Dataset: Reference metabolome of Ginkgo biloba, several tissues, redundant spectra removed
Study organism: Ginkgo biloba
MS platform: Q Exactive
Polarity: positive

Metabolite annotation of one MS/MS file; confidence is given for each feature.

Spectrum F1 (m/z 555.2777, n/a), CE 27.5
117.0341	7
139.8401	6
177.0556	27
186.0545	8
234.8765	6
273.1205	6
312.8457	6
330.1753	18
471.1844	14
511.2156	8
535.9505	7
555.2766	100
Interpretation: Unknown.

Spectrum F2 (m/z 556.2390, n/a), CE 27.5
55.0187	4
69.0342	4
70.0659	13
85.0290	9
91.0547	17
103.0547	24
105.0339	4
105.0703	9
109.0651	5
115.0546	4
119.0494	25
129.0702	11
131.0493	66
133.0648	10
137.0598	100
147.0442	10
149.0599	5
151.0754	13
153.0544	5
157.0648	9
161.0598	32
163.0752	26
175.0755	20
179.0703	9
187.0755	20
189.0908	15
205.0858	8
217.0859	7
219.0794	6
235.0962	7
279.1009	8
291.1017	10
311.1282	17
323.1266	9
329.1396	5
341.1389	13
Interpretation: Composition C26H38NO12+; not identified further.
Peaks:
  329.1396 C19H21O5+
  291.1017 C19H15O3+
  235.0962 C13H15O4+
  217.0859 C13H13O3+
  205.0858 C12H13O3+
  189.0908 C12H13O2+
  187.0755 C12H11O2+
  179.0703 C10H11O3+
  175.0755 C11H11O2+
  163.0752 C10H11O2+
  161.0598 C10H9O2+
  157.0648 C11H9O+
  153.0544 C8H9O3+
  151.0754 C9H11O2+
  149.0599 C9H9O2+
  147.0442 C9H7O2+
  137.0598 C8H9O2+
  133.0648 C9H9O+
  131.0493 C9H7O+
  129.0702 C10H9+
  119.0494 C8H7O+
  115.0546 C9H7+
  109.0651 C7H9O+
  105.0703 C8H9+
  105.0339 C7H5O+
  103.0547 C8H7+
  91.0547 C7H7+
  85.0290 C4H5O2+

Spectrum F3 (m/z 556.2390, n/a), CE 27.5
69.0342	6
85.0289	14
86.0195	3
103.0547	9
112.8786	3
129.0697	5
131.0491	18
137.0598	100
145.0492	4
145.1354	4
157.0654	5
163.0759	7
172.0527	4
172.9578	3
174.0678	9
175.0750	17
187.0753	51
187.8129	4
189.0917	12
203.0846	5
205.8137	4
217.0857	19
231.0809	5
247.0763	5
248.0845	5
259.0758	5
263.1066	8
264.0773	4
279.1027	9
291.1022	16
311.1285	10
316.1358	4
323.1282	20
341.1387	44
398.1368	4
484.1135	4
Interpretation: COc1cc(C(O)C2COC(c3ccc(OC4OC(CO)C(O)C(O)C4O)c(OC)c3)C2CO)ccc1O or a close isomer (C26H34O12, [M+NH4]+). Class: Lignan glycosides.
Ranked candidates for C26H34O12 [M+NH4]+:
  olivil 4-O-glucopyranoside, COc1cc(CC2(O)COC(c3ccc(OC4OC(CO)C(O)C(O)C4O)c(OC)c3)C2CO)ccc1O: 0.08
  COc1cc(C(O)C2COC(c3ccc(OC4OC(CO)C(O)C(O)C4O)c(OC)c3)C2CO)ccc1O: 0.08
  Olivil 4'-O-glucoside, COc1cc(C2OCC(O)(Cc3ccc(OC4OC(CO)C(O)C(O)C4O)c(OC)c3)C2CO)ccc1O: 0.06
  COc1cc2c(cc1O)CC(O)(CO)C(CO)C2c1ccc(OC2OC(CO)C(O)C(O)C2O)c(OC)c1: 0.05
  Tanegoside (Not validated), COc1cc(C2OCC(C(OC3OC(CO)C(O)C(O)C3O)c3ccc(O)c(OC)c3)C2CO)ccc1O: 0.04
  none of these: 0.69
Peaks:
  291.1022 C19H15O3+
  279.1027 C18H15O3+
  263.1066 C18H15O2+
  259.0758 C18H11O2+
  247.0763 C17H11O2+
  231.0809 C17H11O+
  217.0857 C13H13O3+
  189.0917 C12H13O2+
  187.0753 C12H11O2+
  175.0750 C11H11O2+
  163.0759 C10H11O2+
  157.0654 C11H9O+
  137.0598 C8H9O2+
  131.0491 C9H7O+
  129.0697 C10H9+
  103.0547 C8H7+
  85.0289 C4H5O2+
  69.0342 C4H5O+

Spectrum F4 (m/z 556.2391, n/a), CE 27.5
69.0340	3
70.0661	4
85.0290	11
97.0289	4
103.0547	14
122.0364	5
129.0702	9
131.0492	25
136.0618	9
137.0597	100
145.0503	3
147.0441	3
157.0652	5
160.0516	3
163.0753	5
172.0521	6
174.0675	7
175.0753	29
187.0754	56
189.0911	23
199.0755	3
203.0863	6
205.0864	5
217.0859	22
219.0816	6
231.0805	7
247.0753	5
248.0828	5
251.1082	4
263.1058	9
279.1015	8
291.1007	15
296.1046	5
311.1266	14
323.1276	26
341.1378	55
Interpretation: COc1cc(C(O)C2COC(c3ccc(OC4OC(CO)C(O)C(O)C4O)c(OC)c3)C2CO)ccc1O or a close isomer (C26H34O12, [M+NH4]+).
Ranked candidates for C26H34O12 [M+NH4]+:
  olivil 4-O-glucopyranoside, COc1cc(CC2(O)COC(c3ccc(OC4OC(CO)C(O)C(O)C4O)c(OC)c3)C2CO)ccc1O: 0.08
  COc1cc(C(O)C2COC(c3ccc(OC4OC(CO)C(O)C(O)C4O)c(OC)c3)C2CO)ccc1O: 0.08
  Olivil 4'-O-glucoside, COc1cc(C2OCC(O)(Cc3ccc(OC4OC(CO)C(O)C(O)C4O)c(OC)c3)C2CO)ccc1O: 0.06
  COc1cc2c(cc1O)CC(O)(CO)C(CO)C2c1ccc(OC2OC(CO)C(O)C(O)C2O)c(OC)c1: 0.05
  Tanegoside (Not validated), COc1cc(C2OCC(C(OC3OC(CO)C(O)C(O)C3O)c3ccc(O)c(OC)c3)C2CO)ccc1O: 0.04
  none of these: 0.69
Peaks:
  279.1015 C18H15O3+
  247.0753 C17H11O2+
  231.0805 C17H11O+
  219.0816 C16H11O+
  217.0859 C13H13O3+
  205.0864 C12H13O3+
  203.0863 C16H11+
  189.0911 C12H13O2+
  187.0754 C12H11O2+
  175.0753 C11H11O2+
  163.0753 C10H11O2+
  157.0652 C11H9O+
  137.0597 C8H9O2+
  131.0492 C9H7O+
  129.0702 C10H9+
  103.0547 C8H7+
  85.0290 C4H5O2+

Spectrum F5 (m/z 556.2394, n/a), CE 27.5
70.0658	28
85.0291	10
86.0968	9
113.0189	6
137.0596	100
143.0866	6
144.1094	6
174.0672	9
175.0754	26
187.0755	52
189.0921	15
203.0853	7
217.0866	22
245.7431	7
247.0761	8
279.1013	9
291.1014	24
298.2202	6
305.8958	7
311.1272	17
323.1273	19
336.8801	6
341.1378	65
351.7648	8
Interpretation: Composition C26H38NO12+; not identified further. Class: Lignan glycosides.
Peaks:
  291.1014 C19H15O3+
  279.1013 C18H15O3+
  247.0761 C17H11O2+
  217.0866 C13H13O3+
  203.0853 C16H11+
  189.0921 C12H13O2+
  187.0755 C12H11O2+
  175.0754 C11H11O2+
  143.0866 C11H11+
  137.0596 C8H9O2+
  85.0291 C4H5O2+
